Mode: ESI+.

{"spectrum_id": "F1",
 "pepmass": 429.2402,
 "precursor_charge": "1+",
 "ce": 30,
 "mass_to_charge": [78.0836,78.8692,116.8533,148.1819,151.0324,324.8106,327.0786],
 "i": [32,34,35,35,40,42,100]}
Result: Unassigned. RT 45.9 min.

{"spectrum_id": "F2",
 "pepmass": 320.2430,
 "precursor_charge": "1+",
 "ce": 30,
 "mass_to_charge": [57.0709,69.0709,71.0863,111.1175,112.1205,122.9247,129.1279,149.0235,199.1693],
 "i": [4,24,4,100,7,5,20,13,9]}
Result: C16H34NO5+; most likely C16H30O5 as [M+NH4]+. No structure assigned. (p = 0.95). RT 45.9 min.
Peaks:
- m/z 69.0709 C5H9+
- m/z 111.1175 C8H15+
- m/z 129.1279 C8H17O+ (C8H17NO4 lost)
- m/z 199.1693 C12H23O2+ (C4H11NO3 lost)

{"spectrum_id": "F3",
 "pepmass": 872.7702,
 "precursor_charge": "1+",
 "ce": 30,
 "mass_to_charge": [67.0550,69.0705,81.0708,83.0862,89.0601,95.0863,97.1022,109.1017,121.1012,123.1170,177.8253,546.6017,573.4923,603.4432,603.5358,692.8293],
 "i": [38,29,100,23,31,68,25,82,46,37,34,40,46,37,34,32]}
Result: [M+NH4]+ of TG 52:4, C55H98O6 (rule-based lipid annotation). Sum composition; the individual chains are not resolved. RT 45.9 min.
Peaks:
- m/z 67.0550 C5H7+
- m/z 69.0705 C5H9+
- m/z 81.0708 C6H9+
- m/z 83.0862 C6H11+
- m/z 95.0863 C7H11+
- m/z 97.1022 C7H13+
- m/z 109.1017 C8H13+
- m/z 121.1012 C9H13+
- m/z 123.1170 C9H15+
- m/z 603.5358 C39H71O4+

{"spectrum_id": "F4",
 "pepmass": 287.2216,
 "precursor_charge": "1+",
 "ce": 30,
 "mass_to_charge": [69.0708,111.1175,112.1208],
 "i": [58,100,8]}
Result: Neutral formula C16H30O4 ([M+H]+); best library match 2,2,4-Trimethyl-1,3-pentadienol diisobutyrate, SMILES CC(C)C(=O)OCC(C)(C)C(OC(=O)C(C)C)C(C)C. RT 46.0 min.
Peaks:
- m/z 69.0708 C5H9+
- m/z 111.1175 C8H15+ (C8H16O4 lost)

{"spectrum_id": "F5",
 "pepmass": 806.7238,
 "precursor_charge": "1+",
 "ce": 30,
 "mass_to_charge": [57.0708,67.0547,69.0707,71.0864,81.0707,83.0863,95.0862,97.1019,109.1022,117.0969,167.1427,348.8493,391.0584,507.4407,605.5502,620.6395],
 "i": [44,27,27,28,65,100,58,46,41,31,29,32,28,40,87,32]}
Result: C50H96NO6+; most likely C50H92O6 as [M+NH4]+. No structure assigned. (p = 1.00). RT 46.0 min.
Peaks:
- m/z 57.0708 C4H9+
- m/z 67.0547 C5H7+
- m/z 69.0707 C5H9+
- m/z 71.0864 C5H11+
- m/z 81.0707 C6H9+
- m/z 83.0863 C6H11+
- m/z 95.0862 C7H11+
- m/z 97.1019 C7H13+
- m/z 109.1022 C8H13+
- m/z 167.1427 C11H19O+
- m/z 507.4407 C32H59O4+
- m/z 605.5502 C39H73O4+

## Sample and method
Organism listed for the study: Reticulitermes speratus
MS platform: Q Exactive
Run details: sex: female; tissue: Secondary queen midgut content; organism: Reticulitermes speratus
